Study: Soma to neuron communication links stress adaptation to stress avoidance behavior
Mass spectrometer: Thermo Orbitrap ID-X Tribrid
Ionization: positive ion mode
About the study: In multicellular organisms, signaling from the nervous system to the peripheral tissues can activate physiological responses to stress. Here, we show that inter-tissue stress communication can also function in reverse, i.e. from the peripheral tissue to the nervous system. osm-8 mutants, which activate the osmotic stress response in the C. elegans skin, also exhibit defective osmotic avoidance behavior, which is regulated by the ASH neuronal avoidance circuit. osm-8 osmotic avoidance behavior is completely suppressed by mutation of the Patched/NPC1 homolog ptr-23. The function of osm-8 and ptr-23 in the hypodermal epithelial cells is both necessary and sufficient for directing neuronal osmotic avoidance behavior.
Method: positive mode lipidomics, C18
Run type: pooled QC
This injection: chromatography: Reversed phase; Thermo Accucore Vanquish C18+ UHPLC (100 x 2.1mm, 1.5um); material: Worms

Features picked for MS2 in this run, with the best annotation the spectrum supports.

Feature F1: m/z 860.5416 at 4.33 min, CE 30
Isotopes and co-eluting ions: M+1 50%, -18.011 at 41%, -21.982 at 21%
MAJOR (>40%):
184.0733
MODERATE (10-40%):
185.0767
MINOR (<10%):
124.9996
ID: Ion formula C46H80NNaO10P+; adduct and structure open. Likely class: Glycerophospholipids. This ion alone may not settle the call.

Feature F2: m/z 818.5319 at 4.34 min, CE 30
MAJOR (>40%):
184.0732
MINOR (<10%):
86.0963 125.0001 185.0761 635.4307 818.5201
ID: Lipid PC 38:8;O (C46H76NO9P, [M+H]+); chains and positions are not fixed.
Annotated peaks: 184.0732 C5H15NO4P+

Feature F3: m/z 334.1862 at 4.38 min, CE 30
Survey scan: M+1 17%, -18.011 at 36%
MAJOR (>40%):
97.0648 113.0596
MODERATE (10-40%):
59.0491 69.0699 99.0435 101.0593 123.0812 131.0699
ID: Ion formula C15H28NO7+; adduct and structure open.
Annotated peaks: 59.0491 C3H7O+ | 69.0699 C5H9+ | 97.0648 C6H9O+ | 99.0435 C5H7O2+ | 101.0593 C5H9O2+ | 113.0596 C6H9O2+ | 123.0812 C8H11O+ | 131.0699 C6H11O3+

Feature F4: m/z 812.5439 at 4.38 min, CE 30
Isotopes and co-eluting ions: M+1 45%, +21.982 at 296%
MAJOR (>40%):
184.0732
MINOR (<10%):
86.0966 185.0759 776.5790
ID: Ion formula C44H79NO10P+; adduct and structure open. Likely class: Glycerophospholipids.
Annotated peaks: 184.0732 C5H15NO4P+

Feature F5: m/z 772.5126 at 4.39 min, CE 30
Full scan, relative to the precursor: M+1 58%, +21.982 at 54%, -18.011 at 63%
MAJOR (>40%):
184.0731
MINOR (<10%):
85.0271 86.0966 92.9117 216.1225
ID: Likely formula C41H74NO10P ([M+H]+, ion C41H75NO10P+). Likely class: Glycerophospholipids.
Annotated peaks: 86.0966 C5H12N+ | 184.0731 C5H15NO4P+

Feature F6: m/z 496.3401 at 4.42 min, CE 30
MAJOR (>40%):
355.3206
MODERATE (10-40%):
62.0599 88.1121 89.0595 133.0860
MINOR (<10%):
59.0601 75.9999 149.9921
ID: Ion formula C24H51NO7P+; adduct and structure open. Likely class: Glycerophospholipids.
Annotated peaks: 62.0599 C2H8NO+ | 88.1121 C5H14N+ | 355.3206 C22H43O3+

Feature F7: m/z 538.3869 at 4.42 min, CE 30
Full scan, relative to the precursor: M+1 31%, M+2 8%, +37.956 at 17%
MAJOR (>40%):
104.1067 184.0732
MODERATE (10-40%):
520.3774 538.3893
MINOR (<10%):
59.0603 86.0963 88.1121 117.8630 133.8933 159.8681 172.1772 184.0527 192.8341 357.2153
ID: Level 3: LPC 19:0 | C27H56NO7P | [M+H]+. Branching and the place of the chain on the backbone are not determined.
Annotated peaks: 86.0963 C5H12N+ | 88.1121 C5H14N+ | 104.1067 C5H14NO+ | 184.0732 C5H15NO4P+ | 538.3893 C27H57NO7P+ (precursor)

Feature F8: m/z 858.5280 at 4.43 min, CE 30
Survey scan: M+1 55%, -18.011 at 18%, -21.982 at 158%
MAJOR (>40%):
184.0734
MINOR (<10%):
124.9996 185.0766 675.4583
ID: Not annotated.

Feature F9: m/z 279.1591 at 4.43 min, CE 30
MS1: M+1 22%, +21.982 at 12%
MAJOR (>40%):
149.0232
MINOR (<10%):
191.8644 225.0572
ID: Ion formula C16H23O4+; adduct and structure open. Likely class: Benzene and substituted derivatives.
Possible structures for C16H22O4 [M+H]+ (probability): Dibutyl phthalate, CCCCOC(=O)c1ccccc1C(=O)OCCCC: 0.26 | Octyl hydrogen phthalate, CCCCCCCCOC(=O)c1ccccc1C(=O)O: 0.06 | Diisobutyl phthalate, CC(C)COC(=O)c1ccccc1C(=O)OCC(C)C: 0.06 | not listed: 0.62
Annotated peaks: 149.0232 C8H5O3+

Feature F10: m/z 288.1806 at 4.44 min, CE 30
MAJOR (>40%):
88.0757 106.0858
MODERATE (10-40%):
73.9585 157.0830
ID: Ion formula C14H26NO5+; adduct and structure open.
Annotated peaks: 88.0757 C4H10NO+ | 106.0858 C4H12NO2+

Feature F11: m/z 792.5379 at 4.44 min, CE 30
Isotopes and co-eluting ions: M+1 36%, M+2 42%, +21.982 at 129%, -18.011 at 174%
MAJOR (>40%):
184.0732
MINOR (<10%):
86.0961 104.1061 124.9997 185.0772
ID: No confident match or formula.

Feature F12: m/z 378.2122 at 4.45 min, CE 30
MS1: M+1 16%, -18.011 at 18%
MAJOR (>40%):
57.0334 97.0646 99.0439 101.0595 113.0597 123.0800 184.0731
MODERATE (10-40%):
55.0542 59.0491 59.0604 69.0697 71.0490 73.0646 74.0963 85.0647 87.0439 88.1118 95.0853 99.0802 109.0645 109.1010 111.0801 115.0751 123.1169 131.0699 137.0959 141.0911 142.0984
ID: Level 4: C17H32NO8+.
Annotated peaks: 55.0542 C4H7+ | 57.0334 C3H5O+ | 59.0491 C3H7O+ | 69.0697 C5H9+ | 71.0490 C4H7O+ | 73.0646 C4H9O+ | 85.0647 C5H9O+ | 87.0439 C4H7O2+ | 95.0853 C7H11+ | 97.0646 C6H9O+ | 99.0439 C5H7O2+ | 99.0802 C6H11O+ | 101.0595 C5H9O2+ | 109.0645 C7H9O+ | 109.1010 C8H13+ | 111.0801 C7H11O+ | 113.0597 C6H9O2+ | 115.0751 C6H11O2+ | 123.0800 C8H11O+ | 123.1169 C9H15+ | 131.0699 C6H11O3+ | 137.0959 C9H13O+ | 141.0911 C8H13O2+ | 184.0731 C9H12O4+•
